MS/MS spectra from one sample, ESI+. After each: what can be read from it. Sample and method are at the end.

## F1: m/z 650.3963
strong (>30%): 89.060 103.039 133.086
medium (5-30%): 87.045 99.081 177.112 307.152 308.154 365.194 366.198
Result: Ion C28H60NO15+, likely [M+NH4]+ of C28H56O15; structure open. tR 335 s.
Peaks: m/z 87.045 C4H7O2+; m/z 89.060 C4H9O2+; m/z 99.081 C6H11O+; m/z 103.039 C4H7O3+; m/z 133.086 C6H13O3+; m/z 177.112 C8H17O4+

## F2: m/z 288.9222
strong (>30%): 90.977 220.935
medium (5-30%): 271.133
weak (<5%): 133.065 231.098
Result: Not annotated. tR 404 s.

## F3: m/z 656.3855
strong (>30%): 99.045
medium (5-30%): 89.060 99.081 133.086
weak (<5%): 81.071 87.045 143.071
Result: Ion C30H58NO14+, likely [M+NH4]+ of C30H54O14; structure open. tR 508 s.
Peaks: m/z 81.071 C6H9+; m/z 87.045 C4H7O2+; m/z 89.060 C4H9O2+; m/z 99.045 C5H7O2+; m/z 99.081 C6H11O+; m/z 133.086 C6H13O3+; m/z 143.071 C7H11O3+

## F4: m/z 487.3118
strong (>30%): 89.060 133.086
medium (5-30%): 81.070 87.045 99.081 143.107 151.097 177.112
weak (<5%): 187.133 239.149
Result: Ion C22H47O11+, likely [M+H]+ of C22H46O11; structure open. tR 302 s.
Peaks: m/z 81.070 C6H9+; m/z 87.045 C4H7O2+; m/z 89.060 C4H9O2+; m/z 99.081 C6H11O+; m/z 133.086 C6H13O3+; m/z 143.107 C8H15O2+; m/z 151.097 C6H15O4+; m/z 177.112 C8H17O4+; m/z 187.133 C10H19O3+; m/z 239.149 C10H23O6+

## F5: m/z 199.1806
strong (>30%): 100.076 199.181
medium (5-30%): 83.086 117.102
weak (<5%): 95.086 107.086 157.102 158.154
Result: Ion C11H23N2O+, likely [M+H]+ of C11H22N2O; structure open. tR 445 s.
Peaks: m/z 83.086 C6H11+; m/z 95.086 C7H11+; m/z 100.076 C5H10NO+; m/z 117.102 C5H13N2O+; m/z 199.181 precursor

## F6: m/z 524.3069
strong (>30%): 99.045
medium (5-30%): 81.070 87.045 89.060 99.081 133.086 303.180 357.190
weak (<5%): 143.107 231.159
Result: Ion C24H46NO11+, likely [M+NH4]+ of C24H42O11; structure open. tR 491 s.
Peaks: m/z 81.070 C6H9+; m/z 87.045 C4H7O2+; m/z 89.060 C4H9O2+; m/z 99.045 C5H7O2+; m/z 99.081 C6H11O+; m/z 133.086 C6H13O3+; m/z 303.180 C15H27O6+

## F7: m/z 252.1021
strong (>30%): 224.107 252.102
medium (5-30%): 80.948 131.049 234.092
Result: Ion C16H14NO2+, likely [M+H]+ of C16H13NO2; structure open. tR 457 s.
Peaks: m/z 131.049 C9H7O+; m/z 224.107 C15H14NO+; m/z 234.092 C16H12NO+; m/z 252.102 precursor

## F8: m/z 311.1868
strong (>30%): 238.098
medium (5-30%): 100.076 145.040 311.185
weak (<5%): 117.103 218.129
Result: Ion C18H23N4O+, likely [M+H]+ of C18H22N4O; structure open. tR 411 s.
Peaks: m/z 100.076 C5H10NO+; m/z 117.103 C5H13N2O+; m/z 145.040 C8H5N2O+; m/z 238.098 C14H12N3O+; m/z 311.185 precursor
Candidates for C18H22N4O [M+H]+, with the chance of each: CCN(CC)C(=O)NC(=Nc1ccccc1)Nc1ccccc1 (in silico) (0.15); not listed (0.85)

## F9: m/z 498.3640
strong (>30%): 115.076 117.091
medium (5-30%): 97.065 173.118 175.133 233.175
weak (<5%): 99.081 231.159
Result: Ion C24H52NO9+, likely [M+NH4]+ of C24H48O9; structure open. tR 483 s.
Peaks: m/z 97.065 C6H9O+; m/z 115.076 C6H11O2+; m/z 117.091 C6H13O2+; m/z 173.118 C9H17O3+; m/z 175.133 C9H19O3+; m/z 233.175 C12H25O4+

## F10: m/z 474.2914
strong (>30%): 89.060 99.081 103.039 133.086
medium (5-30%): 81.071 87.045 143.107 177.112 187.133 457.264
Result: Ion C20H44NO11+, likely [M+NH4]+ of C20H40O11; structure open. tR 299 s.
Peaks: m/z 81.071 C6H9+; m/z 87.045 C4H7O2+; m/z 89.060 C4H9O2+; m/z 99.081 C6H11O+; m/z 103.039 C4H7O3+; m/z 133.086 C6H13O3+; m/z 143.107 C8H15O2+; m/z 177.112 C8H17O4+; m/z 187.133 C10H19O3+; m/z 457.264 C20H41O11+

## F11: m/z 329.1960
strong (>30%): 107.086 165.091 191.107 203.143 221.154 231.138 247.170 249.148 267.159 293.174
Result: Ion C17H29O6+, likely [M+H]+ of C17H28O6; structure open. tR 304 s.
Peaks: m/z 107.086 C8H11+; m/z 165.091 C10H13O2+; m/z 203.143 C14H19O+; m/z 221.154 C14H21O2+; m/z 231.138 C15H19O2+; m/z 247.170 C16H23O2+; m/z 249.148 C15H21O3+; m/z 267.159 C15H23O4+

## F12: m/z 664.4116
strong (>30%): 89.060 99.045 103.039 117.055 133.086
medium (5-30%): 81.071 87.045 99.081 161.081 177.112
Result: Ion C29H62NO15+, likely [M+NH4]+ of C29H58O15; structure open. tR 346 s.
Peaks: m/z 81.071 C6H9+; m/z 87.045 C4H7O2+; m/z 89.060 C4H9O2+; m/z 99.045 C5H7O2+; m/z 99.081 C6H11O+; m/z 103.039 C4H7O3+; m/z 117.055 C5H9O3+; m/z 133.086 C6H13O3+; m/z 161.081 C7H13O4+; m/z 177.112 C8H17O4+

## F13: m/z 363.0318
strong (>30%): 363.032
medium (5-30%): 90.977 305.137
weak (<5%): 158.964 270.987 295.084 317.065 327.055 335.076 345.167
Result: Not annotated. tR 377 s.

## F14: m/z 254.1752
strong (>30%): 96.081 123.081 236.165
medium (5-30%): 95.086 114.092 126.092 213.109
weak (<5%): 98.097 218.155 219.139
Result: Ion formula C14H24NO3+; adduct and structure open. tR 419 s.
Peaks: m/z 95.086 C7H11+; m/z 96.081 C6H10N+; m/z 98.097 C6H12N+; m/z 114.092 C6H12NO+; m/z 123.081 C8H11O+; m/z 126.092 C7H12NO+; m/z 219.139 C14H19O2+; m/z 236.165 C14H22NO2+

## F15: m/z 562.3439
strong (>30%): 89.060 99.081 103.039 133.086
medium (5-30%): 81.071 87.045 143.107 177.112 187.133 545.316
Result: Ion C24H52NO13+, likely [M+NH4]+ of C24H48O13; structure open. tR 320 s.
Peaks: m/z 81.071 C6H9+; m/z 87.045 C4H7O2+; m/z 89.060 C4H9O2+; m/z 99.081 C6H11O+; m/z 103.039 C4H7O3+; m/z 133.086 C6H13O3+; m/z 143.107 C8H15O2+; m/z 177.112 C8H17O4+; m/z 187.133 C10H19O3+; m/z 545.316 C24H49O13+

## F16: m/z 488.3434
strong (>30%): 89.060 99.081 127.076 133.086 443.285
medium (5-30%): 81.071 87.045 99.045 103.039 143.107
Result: Ion C22H50NO10+, likely [M+NH4]+ of C22H46O10; structure open. tR 294 s.
Peaks: m/z 81.071 C6H9+; m/z 87.045 C4H7O2+; m/z 89.060 C4H9O2+; m/z 99.045 C5H7O2+; m/z 99.081 C6H11O+; m/z 103.039 C4H7O3+; m/z 127.076 C7H11O2+; m/z 133.086 C6H13O3+; m/z 143.107 C8H15O2+; m/z 443.285 C20H43O10+

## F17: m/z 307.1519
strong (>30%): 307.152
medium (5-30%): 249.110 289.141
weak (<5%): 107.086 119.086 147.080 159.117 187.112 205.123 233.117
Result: Ion C15H24NaO5+, likely [M+Na]+ of C15H24O5; structure open. tR 307 s.
Peaks: m/z 107.086 C8H11+; m/z 119.086 C9H11+; m/z 147.080 C10H11O+; m/z 159.117 C12H15+; m/z 187.112 C13H15O+; m/z 205.123 C13H17O2+; m/z 233.117 C14H17O3+; m/z 249.110 C12H18NaO4+; m/z 289.141 C15H22NaO4+; m/z 307.152 precursor

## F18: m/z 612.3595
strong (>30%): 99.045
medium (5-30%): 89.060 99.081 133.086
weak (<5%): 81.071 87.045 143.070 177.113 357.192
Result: Ion C28H54NO13+, likely [M+NH4]+ of C28H50O13; structure open. tR 501 s.
Peaks: m/z 81.071 C6H9+; m/z 87.045 C4H7O2+; m/z 89.060 C4H9O2+; m/z 99.045 C5H7O2+; m/z 99.081 C6H11O+; m/z 133.086 C6H13O3+; m/z 143.070 C7H11O3+

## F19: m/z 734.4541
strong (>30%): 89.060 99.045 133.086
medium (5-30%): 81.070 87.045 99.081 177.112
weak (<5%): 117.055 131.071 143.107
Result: Ion C33H68NO16+, likely [M+NH4]+ of C33H64O16; structure open. tR 413 s.
Peaks: m/z 81.070 C6H9+; m/z 87.045 C4H7O2+; m/z 89.060 C4H9O2+; m/z 99.045 C5H7O2+; m/z 99.081 C6H11O+; m/z 133.086 C6H13O3+; m/z 177.112 C8H17O4+

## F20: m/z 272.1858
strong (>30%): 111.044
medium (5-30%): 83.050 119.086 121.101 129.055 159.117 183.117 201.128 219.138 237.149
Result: Ion formula C14H26NO4+; adduct and structure open. tR 411 s.
Peaks: m/z 83.050 C5H7O+; m/z 111.044 C6H7O2+; m/z 119.086 C9H11+; m/z 121.101 C9H13+; m/z 129.055 C6H9O3+; m/z 159.117 C12H15+; m/z 183.117 C14H15+; m/z 201.128 C14H17O+; m/z 219.138 C14H19O2+; m/z 237.149 C14H21O3+

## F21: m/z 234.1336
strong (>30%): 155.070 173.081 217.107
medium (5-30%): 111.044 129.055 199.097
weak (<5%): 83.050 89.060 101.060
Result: Ion formula C10H20NO5+; adduct and structure open. tR 268 s.
Peaks: m/z 83.050 C5H7O+; m/z 101.060 C5H9O2+; m/z 111.044 C6H7O2+; m/z 129.055 C6H9O3+; m/z 155.070 C8H11O3+; m/z 173.081 C8H13O4+; m/z 199.097 C10H15O4+; m/z 217.107 C10H17O5+

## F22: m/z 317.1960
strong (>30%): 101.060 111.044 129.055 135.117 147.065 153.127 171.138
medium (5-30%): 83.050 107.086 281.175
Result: Ion C16H29O6+, likely [M+H]+ of C16H28O6; structure open. tR 504 s.
Peaks: m/z 83.050 C5H7O+; m/z 101.060 C5H9O2+; m/z 107.086 C8H11+; m/z 111.044 C6H7O2+; m/z 129.055 C6H9O3+; m/z 135.117 C10H15+; m/z 147.065 C6H11O4+; m/z 153.127 C10H17O+; m/z 171.138 C10H19O2+; m/z 281.175 C16H25O4+

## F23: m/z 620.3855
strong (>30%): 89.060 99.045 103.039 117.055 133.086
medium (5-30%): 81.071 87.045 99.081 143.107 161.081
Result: Ion C27H58NO14+, likely [M+NH4]+ of C27H54O14; structure open. tR 339 s.
Peaks: m/z 81.071 C6H9+; m/z 87.045 C4H7O2+; m/z 89.060 C4H9O2+; m/z 99.045 C5H7O2+; m/z 99.081 C6H11O+; m/z 103.039 C4H7O3+; m/z 117.055 C5H9O3+; m/z 133.086 C6H13O3+; m/z 143.107 C8H15O2+; m/z 161.081 C7H13O4+

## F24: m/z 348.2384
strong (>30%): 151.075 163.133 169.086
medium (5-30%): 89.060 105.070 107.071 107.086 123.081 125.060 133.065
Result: Ion C17H34NO6+, likely [M+NH4]+ of C17H30O6; structure open. tR 500 s.
Peaks: m/z 89.060 C4H9O2+; m/z 105.070 C8H9+; m/z 107.071 C4H11O3+; m/z 107.086 C8H11+; m/z 123.081 C8H11O+; m/z 125.060 C7H9O2+; m/z 133.065 C9H9O+; m/z 151.075 C9H11O2+; m/z 163.133 C8H19O3+; m/z 169.086 C9H13O3+

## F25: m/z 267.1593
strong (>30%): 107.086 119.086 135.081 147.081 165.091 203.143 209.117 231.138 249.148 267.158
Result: Not annotated. tR 307 s.

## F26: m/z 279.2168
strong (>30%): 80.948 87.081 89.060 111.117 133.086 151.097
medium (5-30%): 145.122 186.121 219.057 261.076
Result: Ion C14H31O5+, likely [M+H]+ of C14H30O5; structure open. tR 398 s.
Peaks: m/z 87.081 C5H11O+; m/z 89.060 C4H9O2+; m/z 111.117 C8H15+; m/z 133.086 C6H13O3+; m/z 145.122 C8H17O2+; m/z 151.097 C6H15O4+

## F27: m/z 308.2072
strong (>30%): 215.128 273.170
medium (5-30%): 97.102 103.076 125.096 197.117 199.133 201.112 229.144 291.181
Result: Ion C14H30NO6+, likely [M+NH4]+ of C14H26O6; structure open. Likely class: Hydroxy acids and derivatives. tR 413 s.
Peaks: m/z 97.102 C7H13+; m/z 103.076 C5H11O2+; m/z 125.096 C8H13O+; m/z 197.117 C11H17O3+; m/z 199.133 C11H19O3+; m/z 215.128 C11H19O4+; m/z 229.144 C12H21O4+; m/z 273.170 C14H25O5+; m/z 291.181 C14H27O6+
Candidates for C14H26O6 [M+NH4]+, with the chance of each: COCCOCCOC(=O)CCCCCCCC(=O)O (in silico) (0.13); not listed (0.87)

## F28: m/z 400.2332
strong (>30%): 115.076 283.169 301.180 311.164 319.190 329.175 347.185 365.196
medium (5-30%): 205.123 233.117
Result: Ion C20H34NO7+, likely [M+NH4]+ of C20H30O7; structure open. tR 350 s.
Peaks: m/z 115.076 C6H11O2+; m/z 205.123 C13H17O2+; m/z 283.169 C19H23O2+; m/z 301.180 C19H25O3+; m/z 311.164 C20H23O3+; m/z 319.190 C19H27O4+; m/z 329.175 C20H25O4+; m/z 347.185 C20H27O5+; m/z 365.196 C20H29O6+

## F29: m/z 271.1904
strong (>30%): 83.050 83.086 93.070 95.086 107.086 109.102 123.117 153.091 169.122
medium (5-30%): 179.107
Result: Ion formula C15H27O4+; adduct and structure open. tR 290 s.
Peaks: m/z 83.050 C5H7O+; m/z 83.086 C6H11+; m/z 93.070 C7H9+; m/z 95.086 C7H11+; m/z 107.086 C8H11+; m/z 109.102 C8H13+; m/z 123.117 C9H15+; m/z 153.091 C9H13O2+; m/z 169.122 C10H17O2+

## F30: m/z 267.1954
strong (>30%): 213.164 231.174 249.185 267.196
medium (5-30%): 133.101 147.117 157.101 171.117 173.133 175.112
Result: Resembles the [M+H-H2O]+ spectrum of aphidicolin (CC1(CO)C(O)CCC2(C)C1CCC1CC3CC12CCC3(O)CO, m/z 321.2424); the precursor differs by -C4H6. Ion formula C16H27O3+. The link is tentative. tR 433 s.
Peaks: m/z 133.101 C10H13+; m/z 147.117 C11H15+; m/z 171.117 C13H15+; m/z 173.133 C13H17+; m/z 213.164 C16H21+; m/z 231.174 C16H23O+; m/z 249.185 C16H25O2+; m/z 267.196 precursor

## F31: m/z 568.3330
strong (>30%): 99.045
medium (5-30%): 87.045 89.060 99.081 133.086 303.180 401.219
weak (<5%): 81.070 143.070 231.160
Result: Ion C26H50NO12+, likely [M+NH4]+ of C26H46O12; structure open. tR 491 s.
Peaks: m/z 81.070 C6H9+; m/z 87.045 C4H7O2+; m/z 89.060 C4H9O2+; m/z 99.045 C5H7O2+; m/z 99.081 C6H11O+; m/z 133.086 C6H13O3+; m/z 143.070 C7H11O3+; m/z 231.160 C12H23O4+; m/z 303.180 C15H27O6+

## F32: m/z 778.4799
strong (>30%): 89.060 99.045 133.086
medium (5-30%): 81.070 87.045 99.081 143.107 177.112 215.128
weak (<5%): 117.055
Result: Ion C35H72NO17+, likely [M+NH4]+ of C35H68O17; structure open. tR 420 s.
Peaks: m/z 81.070 C6H9+; m/z 87.045 C4H7O2+; m/z 89.060 C4H9O2+; m/z 99.045 C5H7O2+; m/z 99.081 C6H11O+; m/z 117.055 C5H9O3+; m/z 133.086 C6H13O3+; m/z 143.107 C8H15O2+; m/z 177.112 C8H17O4+; m/z 215.128 C11H19O4+
Candidates for C35H68O17 [M+NH4]+, with the chance of each: C#CCOCCOCCOCCOCCOCCOCCOCCOCCOCCOCCOCCOCCOCCOCCOCCOCCO (0.16); not listed (0.84)

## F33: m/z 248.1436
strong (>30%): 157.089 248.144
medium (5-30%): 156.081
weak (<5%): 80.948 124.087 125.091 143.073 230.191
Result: Ion C18H18N+, likely [M+H]+ of C18H17N; structure open. tR 391 s.
Peaks: m/z 156.081 C11H10N+; m/z 157.089 C11H11N+•; m/z 248.144 precursor

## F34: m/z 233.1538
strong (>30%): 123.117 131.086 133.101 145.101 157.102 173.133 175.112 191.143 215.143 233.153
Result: Ion formula C15H21O2+; adduct and structure open. tR 419 s.
Peaks: m/z 123.117 C9H15+; m/z 131.086 C10H11+; m/z 133.101 C10H13+; m/z 145.101 C11H13+; m/z 157.102 C12H13+; m/z 173.133 C13H17+; m/z 175.112 C12H15O+; m/z 191.143 C13H19O+; m/z 215.143 C15H19O+; m/z 233.153 precursor

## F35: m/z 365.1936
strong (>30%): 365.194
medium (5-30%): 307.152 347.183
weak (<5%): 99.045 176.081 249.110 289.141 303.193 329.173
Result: Ion C18H30NaO6+, likely [M+Na]+ of C18H30O6; structure open. tR 343 s.
Peaks: m/z 99.045 C5H7O2+; m/z 249.110 C12H18NaO4+; m/z 289.141 C15H22NaO4+; m/z 303.193 C17H28NaO3+; m/z 307.152 C15H24NaO5+; m/z 347.183 C18H28NaO5+; m/z 365.194 precursor
Candidates for C18H30O6 [M+Na]+, with the chance of each: 2,3-Dinor-TXB2 (LMFA03030003), CCCCCC(O)C=CC1OC(O)CC(O)C1CC=CCC(=O)O (0.06); 2,3-Dinor-6-keto-prostaglandin F1 a, CCCCCC(O)C=CC1C(O)CC(O)C1CC(=O)CCC(=O)O (0.05); not listed (0.89)

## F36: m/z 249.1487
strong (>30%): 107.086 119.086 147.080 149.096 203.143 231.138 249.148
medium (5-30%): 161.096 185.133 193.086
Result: Unassigned. tR 309 s.

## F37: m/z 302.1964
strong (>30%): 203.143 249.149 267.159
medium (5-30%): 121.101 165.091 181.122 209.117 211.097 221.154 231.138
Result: Ion formula C15H28NO5+; adduct and structure open. tR 330 s.
Peaks: m/z 121.101 C9H13+; m/z 165.091 C10H13O2+; m/z 181.122 C11H17O2+; m/z 203.143 C14H19O+; m/z 209.117 C12H17O3+; m/z 221.154 C14H21O2+; m/z 231.138 C15H19O2+; m/z 249.149 C15H21O3+; m/z 267.159 C15H23O4+

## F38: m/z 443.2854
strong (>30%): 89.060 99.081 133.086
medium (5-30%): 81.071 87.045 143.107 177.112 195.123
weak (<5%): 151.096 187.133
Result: Ion C20H43O10+, likely [M+H]+ of C20H42O10; structure open. tR 296 s.
Peaks: m/z 81.071 C6H9+; m/z 87.045 C4H7O2+; m/z 89.060 C4H9O2+; m/z 99.081 C6H11O+; m/z 133.086 C6H13O3+; m/z 143.107 C8H15O2+; m/z 151.096 C6H15O4+; m/z 177.112 C8H17O4+; m/z 187.133 C10H19O3+; m/z 195.123 C8H19O5+
Candidates for C20H42O10 [M+H]+, with the chance of each: CCC(CO)(COCCOCCOCCO)COCCOCCOCCOCCO (in silico) (0.08); CCC(COCCOCCO)(COCCOCCO)COCCOCCOCCO (0.07); CCC(O)COCCOCCOCCOCCOCCOCCOCCOCCO (0.04); OCCOCCOCCOCCOCCCCC(O)COCCOCCOCCO (in silico) (0.03); not listed (0.78)

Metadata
Instrument: Q Exactive
Sample metadata: run type: blank
Title: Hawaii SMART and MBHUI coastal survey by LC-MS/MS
Tags: DOM, Hawaii, Non-targeted LC-MS/MS
Accession: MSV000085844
